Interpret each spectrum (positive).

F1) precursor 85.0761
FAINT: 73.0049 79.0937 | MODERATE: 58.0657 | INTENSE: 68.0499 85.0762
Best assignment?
The ion is C4H9N2+. It comes off at 8.6 min.
Peak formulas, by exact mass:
- 58.0657 C3H8N+ loss of HCN
- 68.0499 C4H6N+ loss of NH3
- 85.0762 precursor

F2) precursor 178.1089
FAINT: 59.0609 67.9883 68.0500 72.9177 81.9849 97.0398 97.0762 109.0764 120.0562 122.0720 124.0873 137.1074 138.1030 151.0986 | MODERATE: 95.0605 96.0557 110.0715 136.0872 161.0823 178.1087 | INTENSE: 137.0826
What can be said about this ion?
The ion is C8H12N5+. It comes off at 8.6 min.
Peak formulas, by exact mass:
- 59.0609 C2H7N2+
- 68.0500 C4H6N+
- 95.0605 C5H7N2+ loss of C3H5N3
- 96.0557 C4H6N3+ loss of C4H6N2
- 110.0715 C5H8N3+ loss of C3H4N2
- 120.0562 C6H6N3+ loss of C2H6N2
- 124.0873 C6H10N3+ loss of C2H2N2
- 136.0872 C7H10N3+ loss of CH2N2
- 137.0826 C6H9N4+ loss of C2H3N
- 151.0986 C7H11N4+ loss of HCN
- 161.0823 C8H9N4+ loss of NH3
- 178.1087 precursor

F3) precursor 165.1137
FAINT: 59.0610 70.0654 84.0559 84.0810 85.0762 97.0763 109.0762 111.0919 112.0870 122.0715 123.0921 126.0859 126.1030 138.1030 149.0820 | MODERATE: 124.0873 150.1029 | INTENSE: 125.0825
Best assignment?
The ion is C8H13N4+. It comes off at 8.6 min.
Peak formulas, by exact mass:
- 59.0610 C2H7N2+
- 109.0762 C6H9N2+ loss of C2H4N2
- 122.0715 C6H8N3+ loss of C2H5N
- 124.0873 C6H10N3+ loss of C2H3N
- 125.0825 C5H9N4+ loss of C3H4
- 126.1030 C6H12N3+ loss of C2HN
- 149.0820 C7H9N4+ loss of CH4

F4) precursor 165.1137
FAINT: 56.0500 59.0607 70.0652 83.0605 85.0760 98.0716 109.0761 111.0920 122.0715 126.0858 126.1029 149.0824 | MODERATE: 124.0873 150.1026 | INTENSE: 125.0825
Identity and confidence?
The ion is C8H13N4+. It comes off at 8.6 min.
Peak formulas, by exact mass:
- 109.0761 C6H9N2+ loss of C2H4N2
- 124.0873 C6H10N3+ loss of C2H3N
- 125.0825 C5H9N4+ loss of C3H4
- 149.0824 C7H9N4+ loss of CH4

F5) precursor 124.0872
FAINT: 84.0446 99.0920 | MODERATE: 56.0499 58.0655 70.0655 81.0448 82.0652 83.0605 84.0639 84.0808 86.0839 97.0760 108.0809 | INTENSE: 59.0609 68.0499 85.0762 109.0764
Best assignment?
The ion is C6H10N3+. It comes off at 8.6 min.
Peak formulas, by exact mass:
- 56.0499 C3H6N+ loss of C3H4N2
- 58.0655 C3H8N+ loss of C3H2N2
- 59.0609 C2H7N2+ loss of C4H3N
- 68.0499 C4H6N+ loss of C2H4N2
- 70.0655 C4H8N+ loss of C2H2N2
- 81.0448 C4H5N2+ loss of C2H5N
- 82.0652 C5H8N+ loss of CH2N2
- 83.0605 C4H7N2+ loss of C2H3N
- 84.0808 C5H10N+ loss of CN2
- 85.0762 C4H9N2+ loss of C2HN
- 97.0760 C5H9N2+ loss of HCN

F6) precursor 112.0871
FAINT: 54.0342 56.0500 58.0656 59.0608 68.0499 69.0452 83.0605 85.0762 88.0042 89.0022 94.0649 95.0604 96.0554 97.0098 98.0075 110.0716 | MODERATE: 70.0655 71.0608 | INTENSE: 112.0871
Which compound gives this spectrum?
The ion is C5H10N3+. It comes off at 8.7 min.
Peak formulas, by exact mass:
- 54.0342 C3H4N+ loss of C2H6N2
- 56.0500 C3H6N+ loss of C2H4N2
- 58.0656 C3H8N+ loss of C2H2N2
- 59.0608 C2H7N2+ loss of C3H3N
- 68.0499 C4H6N+ loss of CH4N2
- 69.0452 C3H5N2+ loss of C2H5N
- 70.0655 C4H8N+ loss of CH2N2
- 71.0608 C3H7N2+ loss of C2H3N
- 83.0605 C4H7N2+ loss of CH3N
- 85.0762 C4H9N2+ loss of HCN
- 95.0604 C5H7N2+ loss of NH3
- 96.0554 C4H6N3+ loss of CH4
- 112.0871 precursor

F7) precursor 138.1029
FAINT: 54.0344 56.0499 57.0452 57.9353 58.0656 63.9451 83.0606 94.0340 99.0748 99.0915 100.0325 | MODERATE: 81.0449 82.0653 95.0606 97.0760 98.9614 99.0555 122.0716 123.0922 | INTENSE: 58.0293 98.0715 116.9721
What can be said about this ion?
The ion is C7H12N3+. It comes off at 8.7 min.
Peak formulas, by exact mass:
- 54.0344 C3H4N+ loss of C4H8N2
- 56.0499 C3H6N+ loss of C4H6N2
- 57.0452 C2H5N2+ loss of C5H7N
- 58.0656 C3H8N+ loss of C4H4N2
- 81.0449 C4H5N2+ loss of C3H7N
- 82.0653 C5H8N+ loss of C2H4N2
- 83.0606 C4H7N2+ loss of C3H5N
- 95.0606 C5H7N2+ loss of C2H5N
- 97.0760 C5H9N2+ loss of C2H3N
- 98.0715 C4H8N3+ loss of C3H4
- 99.0915 C5H11N2+ loss of C2HN
- 122.0716 C6H8N3+ loss of CH4

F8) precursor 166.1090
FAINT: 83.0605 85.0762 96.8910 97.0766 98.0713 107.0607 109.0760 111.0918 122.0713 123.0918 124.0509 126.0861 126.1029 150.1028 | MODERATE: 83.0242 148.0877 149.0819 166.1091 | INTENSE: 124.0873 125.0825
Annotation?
The ion is C7H12N5+. It comes off at 8.7 min.
Peak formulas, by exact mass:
- 83.0605 C4H7N2+ loss of C3H5N3
- 107.0607 C6H7N2+ loss of CH5N3
- 122.0713 C6H8N3+ loss of CH4N2
- 124.0873 C6H10N3+ loss of CH2N2
- 125.0825 C5H9N4+ loss of C2H3N
- 149.0819 C7H9N4+ loss of NH3
- 166.1091 precursor

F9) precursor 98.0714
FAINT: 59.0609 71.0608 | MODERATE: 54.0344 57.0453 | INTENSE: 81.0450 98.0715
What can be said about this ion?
The ion is C4H8N3+. It comes off at 8.7 min.
Peak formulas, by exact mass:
- 54.0344 C3H4N+ loss of CH4N2
- 57.0453 C2H5N2+ loss of C2H3N
- 81.0450 C4H5N2+ loss of NH3
- 98.0715 precursor

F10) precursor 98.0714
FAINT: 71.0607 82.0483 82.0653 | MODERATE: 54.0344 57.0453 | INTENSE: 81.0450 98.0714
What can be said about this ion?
The ion is C4H8N3+. It comes off at 8.7 min.
Peak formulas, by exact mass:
- 54.0344 C3H4N+ loss of CH4N2
- 57.0453 C2H5N2+ loss of C2H3N
- 81.0450 C4H5N2+ loss of NH3
- 98.0714 precursor

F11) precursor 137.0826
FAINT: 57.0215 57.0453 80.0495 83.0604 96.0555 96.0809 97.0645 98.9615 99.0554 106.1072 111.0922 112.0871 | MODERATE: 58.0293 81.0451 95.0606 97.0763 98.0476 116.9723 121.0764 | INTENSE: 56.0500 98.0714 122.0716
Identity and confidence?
The ion is C6H9N4+. It comes off at 8.7 min.
Peak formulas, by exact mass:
- 56.0500 C3H6N+ loss of C3H3N3
- 57.0453 C2H5N2+ loss of C4H4N2
- 80.0495 C5H6N+ loss of CH3N3
- 81.0451 C4H5N2+ loss of C2H4N2
- 83.0604 C4H7N2+ loss of C2H2N2
- 95.0606 C5H7N2+ loss of CH2N2
- 96.0555 C4H6N3+ loss of C2H3N
- 97.0763 C5H9N2+ loss of CN2
- 98.0714 C4H8N3+ loss of C2HN

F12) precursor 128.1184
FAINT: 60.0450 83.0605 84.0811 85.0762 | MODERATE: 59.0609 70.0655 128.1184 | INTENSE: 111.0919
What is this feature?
The ion is C6H14N3+. It comes off at 8.7 min.
Possible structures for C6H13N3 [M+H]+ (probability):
- 2-(2-methyl-4,5-dihydroimidazol-1-yl)ethanamine, CC1=NCCN1CCN: 10%
- other: 90%
Peak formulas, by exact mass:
- 59.0609 C2H7N2+ loss of C4H7N
- 70.0655 C4H8N+ loss of C2H6N2
- 83.0605 C4H7N2+ loss of C2H7N
- 85.0762 C4H9N2+ loss of C2H5N
- 111.0919 C6H11N2+ loss of NH3
- 128.1184 precursor

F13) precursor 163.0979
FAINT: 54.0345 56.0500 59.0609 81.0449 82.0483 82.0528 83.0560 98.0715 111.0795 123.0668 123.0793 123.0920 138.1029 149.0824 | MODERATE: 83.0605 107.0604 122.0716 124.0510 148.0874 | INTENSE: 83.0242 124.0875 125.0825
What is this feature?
The ion is C8H11N4+. It comes off at 8.7 min.
Peak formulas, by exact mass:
- 59.0609 C2H7N2+
- 81.0449 C4H5N2+ loss of C4H6N2
- 83.0605 C4H7N2+ loss of C4H4N2
- 98.0715 C4H8N3+ loss of C4H3N
- 107.0604 C6H7N2+ loss of C2H4N2
- 122.0716 C6H8N3+ loss of C2H3N
- 123.0668 C5H7N4+ loss of C3H4
- 123.0920 C7H11N2+ loss of CN2
- 124.0875 C6H10N3+ loss of C2HN
- 125.0825 C5H9N4+ loss of C3H2
- 149.0824 C7H9N4+ loss of CH2

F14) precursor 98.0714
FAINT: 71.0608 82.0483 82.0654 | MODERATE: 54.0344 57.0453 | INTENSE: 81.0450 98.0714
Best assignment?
The ion is C4H8N3+. It comes off at 8.7 min.
Peak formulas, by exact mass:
- 54.0344 C3H4N+ loss of CH4N2
- 57.0453 C2H5N2+ loss of C2H3N
- 81.0450 C4H5N2+ loss of NH3
- 98.0714 precursor

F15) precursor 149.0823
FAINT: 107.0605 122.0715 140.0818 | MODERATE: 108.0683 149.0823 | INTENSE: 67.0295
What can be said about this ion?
The ion is C7H9N4+. It comes off at 8.7 min.
Peak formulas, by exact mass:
- 67.0295 C3H3N2+ loss of C4H6N2
- 108.0683 C6H8N2+•
- 122.0715 C6H8N3+ loss of HCN
- 149.0823 precursor

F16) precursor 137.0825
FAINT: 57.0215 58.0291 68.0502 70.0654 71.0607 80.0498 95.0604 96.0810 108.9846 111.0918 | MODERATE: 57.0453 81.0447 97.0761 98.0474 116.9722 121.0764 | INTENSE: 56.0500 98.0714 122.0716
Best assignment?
The ion is C6H9N4+. It comes off at 8.7 min.
Peak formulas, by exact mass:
- 56.0500 C3H6N+ loss of C3H3N3
- 57.0453 C2H5N2+ loss of C4H4N2
- 68.0502 C4H6N+ loss of C2H3N3
- 71.0607 C3H7N2+ loss of C3H2N2
- 80.0498 C5H6N+ loss of CH3N3
- 81.0447 C4H5N2+ loss of C2H4N2
- 95.0604 C5H7N2+ loss of CH2N2
- 97.0761 C5H9N2+ loss of CN2
- 98.0714 C4H8N3+ loss of C2HN

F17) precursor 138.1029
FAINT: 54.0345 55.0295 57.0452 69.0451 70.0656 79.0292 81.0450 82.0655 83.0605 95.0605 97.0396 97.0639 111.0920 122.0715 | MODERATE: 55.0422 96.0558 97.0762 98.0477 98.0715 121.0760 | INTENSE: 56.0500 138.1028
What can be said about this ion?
The ion is C7H12N3+. It comes off at 8.7 min.
Peak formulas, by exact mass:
- 54.0345 C3H4N+ loss of C4H8N2
- 55.0295 C2H3N2+ loss of C5H9N
- 56.0500 C3H6N+ loss of C4H6N2
- 57.0452 C2H5N2+ loss of C5H7N
- 69.0451 C3H5N2+ loss of C4H7N
- 70.0656 C4H8N+ loss of C3H4N2
- 79.0292 C4H3N2+ loss of C3H9N
- 81.0450 C4H5N2+ loss of C3H7N
- 82.0655 C5H8N+ loss of C2H4N2
- 83.0605 C4H7N2+ loss of C3H5N
- 95.0605 C5H7N2+ loss of C2H5N
- 96.0558 C4H6N3+ loss of C3H6
- 97.0762 C5H9N2+ loss of C2H3N
- 98.0715 C4H8N3+ loss of C3H4
- 111.0920 C6H11N2+ loss of HCN
- 121.0760 C7H9N2+ loss of NH3
- 122.0715 C6H8N3+ loss of CH4
- 138.1028 precursor

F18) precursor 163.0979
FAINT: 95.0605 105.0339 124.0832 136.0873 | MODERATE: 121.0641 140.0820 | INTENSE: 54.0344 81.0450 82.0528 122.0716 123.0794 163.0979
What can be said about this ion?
The ion is C8H11N4+. It comes off at 8.7 min.
Peak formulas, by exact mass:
- 54.0344 C3H4N+
- 81.0450 C4H5N2+ loss of C4H6N2
- 121.0641 C6H7N3+•
- 122.0716 C6H8N3+ loss of C2H3N
- 123.0794 C6H9N3+•
- 136.0873 C7H10N3+ loss of HCN
- 163.0979 precursor

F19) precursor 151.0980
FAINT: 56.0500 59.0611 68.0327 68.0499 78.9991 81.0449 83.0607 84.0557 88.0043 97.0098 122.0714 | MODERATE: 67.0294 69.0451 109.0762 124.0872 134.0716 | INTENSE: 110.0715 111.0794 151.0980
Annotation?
The ion is C7H11N4+. It comes off at 8.7 min.
Peak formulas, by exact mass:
- 56.0500 C3H6N+ loss of C4H5N3
- 59.0611 C2H7N2+ loss of C5H4N2
- 67.0294 C3H3N2+ loss of C4H8N2
- 68.0499 C4H6N+ loss of C3H5N3
- 69.0451 C3H5N2+ loss of C4H6N2
- 81.0449 C4H5N2+ loss of C3H6N2
- 83.0607 C4H7N2+ loss of C3H4N2
- 84.0557 C3H6N3+ loss of C4H5N
- 109.0762 C6H9N2+ loss of CH2N2
- 110.0715 C5H8N3+ loss of C2H3N
- 122.0714 C6H8N3+ loss of CH3N
- 124.0872 C6H10N3+ loss of HCN
- 134.0716 C7H8N3+ loss of NH3
- 151.0980 precursor

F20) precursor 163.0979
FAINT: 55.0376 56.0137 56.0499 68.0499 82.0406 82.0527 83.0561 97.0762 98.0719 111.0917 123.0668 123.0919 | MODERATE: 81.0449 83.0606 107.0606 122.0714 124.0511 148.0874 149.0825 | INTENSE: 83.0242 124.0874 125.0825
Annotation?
The ion is C8H11N4+. It comes off at 8.7 min.
Peak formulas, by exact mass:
- 68.0499 C4H6N+ loss of C4H5N3
- 81.0449 C4H5N2+ loss of C4H6N2
- 82.0406 C3H4N3+ loss of C5H7N
- 83.0606 C4H7N2+ loss of C4H4N2
- 97.0762 C5H9N2+ loss of C3H2N2
- 98.0719 C4H8N3+ loss of C4H3N
- 107.0606 C6H7N2+ loss of C2H4N2
- 122.0714 C6H8N3+ loss of C2H3N
- 123.0668 C5H7N4+ loss of C3H4
- 123.0919 C7H11N2+ loss of CN2
- 124.0874 C6H10N3+ loss of C2HN
- 125.0825 C5H9N4+ loss of C3H2
- 149.0825 C7H9N4+ loss of CH2

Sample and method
Species: Homo sapiens
MS platform: Q Exactive
Study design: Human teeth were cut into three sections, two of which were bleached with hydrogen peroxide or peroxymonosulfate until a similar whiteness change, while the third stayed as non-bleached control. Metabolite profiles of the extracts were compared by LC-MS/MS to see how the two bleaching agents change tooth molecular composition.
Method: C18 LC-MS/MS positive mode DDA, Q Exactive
Treatment: hydrogen peroxide bleaching
Material: tooth crown (enamel and dentin)
Data set: phase 3 300 human teeth samples
Tags: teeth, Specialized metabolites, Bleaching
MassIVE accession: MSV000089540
